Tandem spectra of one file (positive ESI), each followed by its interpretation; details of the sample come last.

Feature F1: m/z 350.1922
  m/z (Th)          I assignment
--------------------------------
  350.1930      100.0 C14H28N3O7+ precursor
  201.1235       84.2 C9H17N2O3+
  110.0602       43.1  C6H8NO+
  139.0867       35.4 C7H11N2O+
   83.0606       23.0  C4H7N2+
  127.0867       17.1 C6H11N2O+
  183.1135        8.6 C9H15N2O2+
  112.0759        6.1 C6H10NO+
  101.0711        6.0 C4H9N2O+
  109.0760        5.0  C6H9N2+
  219.1337        4.3 C9H19N2O4+
  142.0863        4.3 C7H12NO2+
  154.0863        3.7 C8H12NO2+
   90.9769        3.7
Result: Best formula C14H27N3O7 as [M+H]+; not identified further. Retention time: 37 s.

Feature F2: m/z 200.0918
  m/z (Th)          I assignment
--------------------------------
  158.0814      100.0 C7H12NO3+ (C2H2O lost)
  140.0706       87.2 C7H10NO2+ (C2H4O2 lost)
  182.0814       81.9 C9H12NO3+ (H2O lost)
  126.0551       78.9 C6H8NO2+ (C3H6O2 lost)
   98.0601       53.9  C5H8NO+
  138.0549       41.3 C7H8NO2+ (C2H6O2 lost)
   84.0446       38.8  C4H6NO+
  108.0446       36.8 C6H6NO+ (C3H8O3 lost)
  200.0907       33.3 C9H14NO4+ precursor
  112.0760       33.0 C6H10NO+ (C3H4O3 lost)
  141.0554       27.3 C7H9O3+ (C2H5NO lost)
  182.1172       26.7
  168.0654       24.9 C8H10NO3+ (CH4O lost)
  109.0284       22.2 C6H5O2+ (C3H9NO2 lost)
  182.0461       18.9
  154.0858       18.1 C8H12NO2+ (CH2O2 lost)
  110.0601       17.3 C6H8NO+ (C3H6O3 lost)
  111.0441       17.2 C6H7O2+ (C3H7NO2 lost)
   96.0446       16.8  C5H6NO+
  164.1071       15.8
  128.0706       15.1 C6H10NO2+ (C3H4O2 lost)
  150.0550       13.0 C8H8NO2+ (CH6O2 lost)
  136.0755       12.8 C8H10NO+ (CH2O2 + H2O lost)
  113.0598       12.3 C6H9O2+ (C3H5NO2 lost)
   80.0497       12.3   C5H6N+
   81.0338       11.6   C5H5O+
  112.0393       11.0 C5H6NO2+ (C4H8O2 lost)
  137.0597       10.6 C8H9O2+ (CH5NO2 lost)
Result: Composition C9H14NO4+; not identified further. Retention time: 51 s.

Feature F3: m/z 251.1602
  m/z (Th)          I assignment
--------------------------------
  170.0814      100.0 C8H12NO3+ (C2H11NO2 lost)
  188.0920       70.1 C8H14NO4+ (C2H9NO lost)
  128.0707       29.0 C6H10NO2+
  111.0442       18.1  C6H7O2+
  126.0551       17.7 C6H8NO2+
  206.1023       11.0 C8H16NO5+ (C2H7N lost)
   83.0494        5.4   C5H7O+
   84.0446        5.2  C4H6NO+
  174.0764        5.1 C7H12NO4+ (C3H11NO lost)
  110.0600        4.8  C6H8NO+
   85.0287        4.6  C4H5O2+
  233.0959        4.6
  156.0657        4.1 C7H10NO3+ (C3H13NO2 lost)
Result: C10H23N2O5+; most likely C10H19NO5 as [M+NH4]+. No structure assigned. Class: Organooxygen compounds. Retention time: 52 s.

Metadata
Source given for the study: Ocean Environmental Samples
Mass spectrometer: Q Exactive
Study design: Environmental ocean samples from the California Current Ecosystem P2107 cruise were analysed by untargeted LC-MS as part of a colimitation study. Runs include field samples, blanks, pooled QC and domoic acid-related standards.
Method: Q Exactive
Title: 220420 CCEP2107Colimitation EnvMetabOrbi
Keywords: Ocean
MassIVE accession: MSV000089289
